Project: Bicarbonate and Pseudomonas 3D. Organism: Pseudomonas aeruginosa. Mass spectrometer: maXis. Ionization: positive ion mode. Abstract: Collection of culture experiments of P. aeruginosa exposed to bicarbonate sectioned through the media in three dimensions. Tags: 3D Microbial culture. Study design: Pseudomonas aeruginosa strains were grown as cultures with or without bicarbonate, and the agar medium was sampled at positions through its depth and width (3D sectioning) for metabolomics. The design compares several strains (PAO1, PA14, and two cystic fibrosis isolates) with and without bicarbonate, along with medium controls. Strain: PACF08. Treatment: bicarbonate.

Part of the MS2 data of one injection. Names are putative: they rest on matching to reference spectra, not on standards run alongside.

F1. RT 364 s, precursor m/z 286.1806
M, 5–30 %	66.0712	132.0434 [C8H6NO+]	146.0593 [C9H8NO+]	155.0706	156.0815 [C11H10N+]	160.0745 [C10H10NO+]	161.0779	166.0658	168.0810	169.0854	173.0777	174.0519	175.0668	176.0736	177.0412	183.9846	186.0532 [C11H8NO2+]	186.0902 [C12H12NO+]	197.0860	199.0959	200.0683	201.1231	212.1059 [C14H14NO+ (loss of C4H10O)]	224.8584	226.1218 [C15H16NO+ (loss of C3H8O)]	240.1388 [C16H18NO+ (loss of C2H6O)]	246.9251	268.1732
S, > 30 %	158.0607 [C10H8NO+]	159.0674 [C10H9NO+•]	172.0746 [C11H10NO+]	183.0679 [C12H9NO+•]	184.0766 [C12H10NO+]	185.0815	198.0925 [C13H12NO+ (loss of C5H12O)]	286.1789 [C18H24NO2+ (precursor)]
Call: [M+H]+ of C18H23NO2; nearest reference Cc1c(O)c2ccccc2[n+]([O-])c1CC=CCCCCC, or a close isomer.

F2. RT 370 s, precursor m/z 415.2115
M, 5–30 %	91.0531 [C7H7+]	103.0540 [C8H7+]	105.0745	107.0855 [C8H11+]	107.1035	111.0435 [C6H7O2+]	112.0470	120.0916	120.1286	132.8863	133.0628	135.0814 [C9H11O+]	142.0181	146.1049	157.0522	158.1052	158.9086	164.9333	195.0303	197.8916	210.0809	213.1837 [C13H25O2+]	230.8745	240.1567	251.1253	255.1735 [C18H23O+]	275.1443	285.2153	292.0299	322.9907	336.8871	339.2262	351.8401	367.1712	372.3120
S, > 30 %	119.0865 [C9H11+]
Call: The ion is C24H31O6+.

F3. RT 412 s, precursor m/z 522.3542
W, ≤ 5 %	110.0654	126.9438	164.9283	186.0802	231.1736 [C16H23O+]	251.0750	263.1638 [C16H23O3+]	265.0471	277.1747	279.1888	294.2080	297.1509	307.1534	310.9869	379.1163	385.2639	461.9682	465.1609
M, 5–30 %	86.1138	108.9422	124.9992 [C2H6O4P+]	136.0789	138.0803	147.9850	185.0803 [C9H13O4+]	224.0901 [C11H14NO4+]	272.9594	304.9592	310.1217	337.1317	337.1646	357.1521	383.3000	405.1428	440.8408
S, > 30 %	184.0735 [C5H15NO4P+]
Call: The ion is C26H53NO7P+. Likely class: Glycerophospholipids.

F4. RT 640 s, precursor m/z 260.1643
W, ≤ 5 %	97.0646 [C6H9O+]	105.0501	130.0661 [C9H8N+]	134.0704	143.0552	149.0776	160.1086	161.0936	166.8612	172.0074	186.0585	190.0875	192.1430	203.0645
M, 5–30 %	91.0536 [C7H7+]	94.0586	118.0667	119.0830	131.0686	133.0559	146.0629	147.0676 [C9H9NO+•]	148.0736	149.0993	161.0547	170.0552	173.0832	174.0521	175.1079	176.0666	189.0791	202.0806	217.1081
S, > 30 %	175.0633 [C10H9NO2+•]	188.0743	260.1628 [C16H22NO2+ (precursor)]
Call: C16H22NO2+; most likely C16H21NO2 as [M+H]+. No structure assigned.
Ranked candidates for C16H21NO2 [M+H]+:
  0.21 2-heptyl-3-hydroxy-4(1H)-Quinolone, CCCCCCCc1nc2ccccc2c(O)c1O
  0.79 not listed
